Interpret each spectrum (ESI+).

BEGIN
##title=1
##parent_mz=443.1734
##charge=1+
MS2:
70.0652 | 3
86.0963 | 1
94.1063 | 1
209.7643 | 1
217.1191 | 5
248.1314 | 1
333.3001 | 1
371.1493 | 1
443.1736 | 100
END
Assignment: Ion C17H32KN4O5S+, likely [M+K]+ of C17H32N4O5S; structure open. Likely class: Polypeptides. Another ion of the same compound would help confirm this. Elutes at 7.2 min. CE 30.
Fragment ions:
  70.0652 C4H8N+
  86.0963 C5H12N+
  217.1191 C9H17N2O4+
  248.1314 C11H22NO3S+
  371.1493 C17H24KN4O3+ (H8O2S lost)
  443.1736 precursor

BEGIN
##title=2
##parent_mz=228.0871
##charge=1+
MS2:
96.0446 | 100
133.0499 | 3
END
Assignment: Composition C10H14NO5+; not identified further. Elutes at 7.2 min. CE 30.
Fragment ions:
  96.0446 C5H6NO+
Structure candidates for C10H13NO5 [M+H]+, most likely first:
  O=c1ccn(C2OC(CO)C(O)C2O)cc1 (30%)
  O=c1ccccn1C1OC(CO)C(O)C1O (20%)
  something else (50%)

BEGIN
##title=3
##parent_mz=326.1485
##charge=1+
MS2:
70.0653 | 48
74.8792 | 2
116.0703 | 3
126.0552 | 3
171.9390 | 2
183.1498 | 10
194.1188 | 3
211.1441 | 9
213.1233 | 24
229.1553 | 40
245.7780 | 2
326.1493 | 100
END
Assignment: Ion C13H25KN3O4+, likely [M+K]+ of C13H25N3O4; structure open. Another ion of the same compound would help confirm this. Elutes at 7.2 min. CE 30.
Fragment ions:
  70.0653 C4H8N+
  116.0703 C5H10NO2+
  126.0552 C6H8NO2+
  183.1498 C10H19N2O+
  194.1188 C11H16NO2+
  211.1441 C11H19N2O2+
  213.1233 C10H17N2O3+
  229.1553 C11H21N2O3+ (C2H4KNO lost)
  326.1493 precursor

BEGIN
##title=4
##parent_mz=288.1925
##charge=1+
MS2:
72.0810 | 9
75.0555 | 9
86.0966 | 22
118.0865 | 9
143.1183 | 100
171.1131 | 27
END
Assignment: Ion C13H26N3O4+, likely [M+H]+ of C13H25N3O4; structure open. Elutes at 7.3 min. CE 30.
Fragment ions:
  72.0810 C4H10N+
  75.0555 C2H7N2O+
  86.0966 C5H12N+
  118.0865 C5H12NO2+
  143.1183 C7H15N2O+
  171.1131 C8H15N2O2+
Structure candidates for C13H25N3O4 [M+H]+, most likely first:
  Gly-Ile-Val, CCC(C)C(NC(=O)CN)C(=O)NC(C(=O)O)C(C)C (23%)
  Gly-Leu-Val, CC(C)CC(NC(=O)CN)C(=O)NC(C(=O)O)C(C)C (7%)
  something else (70%)

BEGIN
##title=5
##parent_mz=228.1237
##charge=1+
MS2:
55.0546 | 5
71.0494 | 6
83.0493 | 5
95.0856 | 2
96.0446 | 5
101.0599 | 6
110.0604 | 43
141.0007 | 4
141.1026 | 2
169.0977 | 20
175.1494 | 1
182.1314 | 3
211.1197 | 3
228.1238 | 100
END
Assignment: Composition C11H18NO4+; not identified further. Elutes at 7.3 min. CE 30.
Fragment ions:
  55.0546 C4H7+
  71.0494 C4H7O+
  83.0493 C5H7O+
  95.0856 C7H11+
  96.0446 C5H6NO+
  101.0599 C5H9O2+
  110.0604 C6H8NO+
  228.1238 precursor

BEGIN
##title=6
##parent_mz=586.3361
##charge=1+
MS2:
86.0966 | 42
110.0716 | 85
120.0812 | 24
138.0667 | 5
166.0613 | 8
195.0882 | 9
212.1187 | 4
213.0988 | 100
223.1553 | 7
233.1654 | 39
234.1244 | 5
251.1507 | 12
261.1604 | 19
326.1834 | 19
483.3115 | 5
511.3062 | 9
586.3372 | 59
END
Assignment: Ion C29H44N7O6+, likely [M+H]+ of C29H43N7O6; structure open. Likely class: Polypeptides. Elutes at 7.3 min. CE 30.
Fragment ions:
  86.0966 C5H12N+
  110.0716 C5H8N3+
  120.0812 C8H10N+
  138.0667 C6H8N3O+
  166.0613 C7H8N3O2+
  195.0882 C8H11N4O2+
  212.1187 C13H14N3+
  213.0988 C8H13N4O3+
  233.1654 C14H21N2O+
  234.1244 C12H16N3O2+
  251.1507 C12H19N4O2+
  261.1604 C15H21N2O2+
  326.1834 C14H24N5O4+
  586.3372 precursor

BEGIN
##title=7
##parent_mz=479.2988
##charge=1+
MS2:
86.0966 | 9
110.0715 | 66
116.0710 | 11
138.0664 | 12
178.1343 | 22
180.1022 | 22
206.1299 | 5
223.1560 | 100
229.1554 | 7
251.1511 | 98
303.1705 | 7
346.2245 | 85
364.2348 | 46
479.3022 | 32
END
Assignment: Ion C23H39N6O5+, likely [M+H]+ of C23H38N6O5; structure open. Likely class: Polypeptides. Elutes at 7.4 min. CE 30.
Fragment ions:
  86.0966 C5H12N+
  110.0715 C5H8N3+
  116.0710 C5H10NO2+
  138.0664 C6H8N3O+
  178.1343 C10H16N3+
  180.1022 C10H14NO2+
  206.1299 C11H16N3O+
  223.1560 C11H19N4O+
  229.1554 C11H21N2O3+
  251.1511 C12H19N4O2+
  303.1705 C17H23N2O3+
  346.2245 C18H28N5O2+
  364.2348 C18H30N5O3+
  479.3022 precursor
Structure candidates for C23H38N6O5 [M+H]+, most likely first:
  CC(C)CC(NC(=O)C(N)Cc1cnc[nH]1)C(=O)NC(CC(C)C)C(=O)N1CCCC1C(=O)O (in silico) (8%)
  CC(C)CC(N)C(=O)NC(Cc1cnc[nH]1)C(=O)NC(CC(C)C)C(=O)N1CCCC1C(=O)O (in silico) (5%)
  something else (87%)

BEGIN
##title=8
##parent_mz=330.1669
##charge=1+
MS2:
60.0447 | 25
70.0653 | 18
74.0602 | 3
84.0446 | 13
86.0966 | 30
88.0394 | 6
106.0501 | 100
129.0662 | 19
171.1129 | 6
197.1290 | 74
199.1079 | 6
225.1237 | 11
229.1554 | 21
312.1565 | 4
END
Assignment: Composition C14H24N3O6+; not identified further. Likely class: Carboxylic acids and derivatives. Elutes at 7.4 min. CE 30.
Fragment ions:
  60.0447 C2H6NO+
  70.0653 C4H8N+
  84.0446 C4H6NO+
  86.0966 C5H12N+
  88.0394 C3H6NO2+
  106.0501 C3H8NO3+
  129.0662 C5H9N2O2+
  171.1129 C8H15N2O2+
  197.1290 C10H17N2O2+
  199.1079 C9H15N2O3+
  225.1237 C11H17N2O3+
  229.1554 C11H21N2O3+
  312.1565 C14H22N3O5+ (H2O lost)
Structure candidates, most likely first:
  Glu-Leu-Ser, CC(C)CC(NC(=O)C(N)CCC(=O)O)C(=O)NC(CO)C(=O)O as [M+H-H2O]+ (12%)
  CC(C)CC(NC(=O)C1CCC(=O)N1)C(=O)NC(CO)C(=O)O as [M+H]+ (in silico) (7%)
  Glu-Ile-Ser, CCC(C)C(NC(=O)C(N)CCC(=O)O)C(=O)NC(CO)C(=O)O as [M+H-H2O]+ (4%)
  something else (77%)

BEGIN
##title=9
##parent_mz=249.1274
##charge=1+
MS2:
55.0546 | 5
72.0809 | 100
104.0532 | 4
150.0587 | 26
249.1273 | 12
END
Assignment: [M+H]+ of C10H20N2O3S; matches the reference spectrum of CSCCC(NC(=O)C(N)C(C)C)C(=O)O. Elutes at 7.4 min. CE 30.
Fragment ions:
  55.0546 C4H7+
  72.0809 C4H10N+ valine immonium
  104.0532 C4H10NS+
  150.0587 C5H12NO2S+ (C5H9NO lost)
  249.1273 precursor

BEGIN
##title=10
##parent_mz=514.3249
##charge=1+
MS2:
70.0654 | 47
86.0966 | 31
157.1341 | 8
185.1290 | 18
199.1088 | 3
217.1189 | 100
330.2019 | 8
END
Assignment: Ion C24H44N5O7+, likely [M+H]+ of C24H43N5O7; structure open. Likely class: Polypeptides. Elutes at 7.4 min. CE 30.
Fragment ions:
  70.0654 C4H8N+
  86.0966 C5H12N+
  157.1341 C8H17N2O+
  185.1290 C9H17N2O2+
  217.1189 C9H17N2O4+

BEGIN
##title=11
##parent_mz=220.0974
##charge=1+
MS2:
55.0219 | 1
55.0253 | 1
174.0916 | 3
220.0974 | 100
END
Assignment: Composition C12H14NO3+; not identified further. Elutes at 7.4 min. CE 30.
Fragment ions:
  174.0916 C11H12NO+ (CH2O2 lost)
  220.0974 precursor

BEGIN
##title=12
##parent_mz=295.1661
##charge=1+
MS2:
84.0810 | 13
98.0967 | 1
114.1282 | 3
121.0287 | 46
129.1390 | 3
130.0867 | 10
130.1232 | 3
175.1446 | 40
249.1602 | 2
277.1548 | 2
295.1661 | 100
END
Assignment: Ion C15H23N2O4+, likely [M+H]+ of C15H22N2O4; structure open. Elutes at 7.5 min. CE 30.
Fragment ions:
  84.0810 C5H10N+
  114.1282 C7H16N+
  121.0287 C7H5O2+
  129.1390 C7H17N2+
  130.0867 C6H12NO2+
  130.1232 C7H16NO+
  175.1446 C8H19N2O2+
  277.1548 C15H21N2O3+ (H2O lost)
  295.1661 precursor

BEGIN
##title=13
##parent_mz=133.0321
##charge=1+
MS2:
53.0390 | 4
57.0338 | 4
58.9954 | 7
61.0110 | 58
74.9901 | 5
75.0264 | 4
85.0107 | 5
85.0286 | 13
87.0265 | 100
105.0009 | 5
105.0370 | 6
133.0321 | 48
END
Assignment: Composition C5H9O2S+; not identified further. Likely class: Lactones. Elutes at 7.5 min. CE 30.
Fragment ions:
  58.9954 C2H3S+ (C3H6O2 lost)
  61.0110 C2H5S+ (C3H4O2 lost)
  74.9901 C2H3OS+ (C3H6O lost)
  75.0264 C3H7S+ (C2H2O2 lost)
  85.0107 C4H5S+ (CH4O2 lost)
  85.0286 C4H5O2+ (CH4S lost)
  87.0265 C4H7S+ (CH2O2 lost)
  105.0009 C3H5O2S+ (C2H4 lost)
  105.0370 C4H9OS+ (CO lost)
  133.0321 precursor

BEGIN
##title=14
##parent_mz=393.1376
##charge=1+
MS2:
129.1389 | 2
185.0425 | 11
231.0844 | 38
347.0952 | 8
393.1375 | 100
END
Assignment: Ion C14H26NaO11+, likely [M+Na]+ of C14H26O11; structure open. Elutes at 7.5 min. CE 30.
Fragment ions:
  185.0425 C6H10NaO5+
  231.0844 C8H16NaO6+
  347.0952 C12H20NaO10+ (C2H6O lost)
  393.1375 precursor
Structure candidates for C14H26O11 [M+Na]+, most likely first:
  CCOC1OC(CO)C(O)C(O)C1OC1OC(CO)C(O)C(O)C1O (14%)
  CCOC1(COC2(CO)OC(CO)C(O)C2O)OC(CO)C(O)C1O (8%)
  something else (78%)

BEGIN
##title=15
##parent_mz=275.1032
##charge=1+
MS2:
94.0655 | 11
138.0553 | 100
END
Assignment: Composition C14H15N2O4+; not identified further. Elutes at 7.5 min. CE 30.
Fragment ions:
  94.0655 C6H8N+
  138.0553 C7H8NO2+

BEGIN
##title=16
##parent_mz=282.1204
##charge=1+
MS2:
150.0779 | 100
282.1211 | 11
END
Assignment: Composition C11H16N5O4+; not identified further. Elutes at 7.6 min. CE 30.
Fragment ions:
  150.0779 C6H8N5+
  282.1211 precursor

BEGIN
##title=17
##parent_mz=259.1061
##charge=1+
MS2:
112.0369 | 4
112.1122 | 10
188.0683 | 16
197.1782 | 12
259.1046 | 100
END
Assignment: Ion C12H16N2NaO3+, likely [M+Na]+ of C12H16N2O3; structure open. Likely class: Carboxylic acids and derivatives. Another ion of the same compound would help confirm this. Elutes at 7.6 min. CE 30.
Fragment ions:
  112.0369 C3H7NNaO2+
  112.1122 C7H14N+
  188.0683 C9H11NNaO2+ (C3H5NO lost)
  259.1046 precursor

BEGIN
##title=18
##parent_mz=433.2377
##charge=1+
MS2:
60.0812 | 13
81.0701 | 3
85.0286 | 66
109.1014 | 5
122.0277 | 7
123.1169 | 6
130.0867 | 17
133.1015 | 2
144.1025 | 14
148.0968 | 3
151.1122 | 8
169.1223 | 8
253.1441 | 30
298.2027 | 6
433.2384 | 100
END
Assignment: Ion C20H37N2O6S+, likely [M+H]+ of C20H36N2O6S; structure open. Elutes at 7.6 min. CE 30.
Fragment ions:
  60.0812 C3H10N+
  81.0701 C6H9+
  85.0286 C4H5O2+
  109.1014 C8H13+
  122.0277 C3H8NO2S+
  123.1169 C9H15+
  130.0867 C6H12NO2+
  144.1025 C7H14NO2+
  148.0968 C6H14NO3+
  151.1122 C10H15O+
  169.1223 C10H17O2+
  253.1441 C14H21O4+
  298.2027 C16H28NO4+
  433.2384 precursor
Structure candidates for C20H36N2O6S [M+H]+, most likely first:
  CCCCCC=CC(CC(=O)OC(CC(=O)[O-])C[N+](C)(C)C)SCC(N)C(=O)O (in silico) (14%)
  CCCCCC=CC(CC(=O)OC(CCC(=O)[O-])[N+](C)(C)C)SCC(N)C(=O)O (in silico) (3%)
  something else (83%)

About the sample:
Organism or sample type: Homo sapiens
MS platform: Thermo Q Exactive Plus Orbitrap
Time: time point 13
Method: HILIC, positive mode
Material: jejunum lumen supernatant
This injection: factor: Time point 13
Title: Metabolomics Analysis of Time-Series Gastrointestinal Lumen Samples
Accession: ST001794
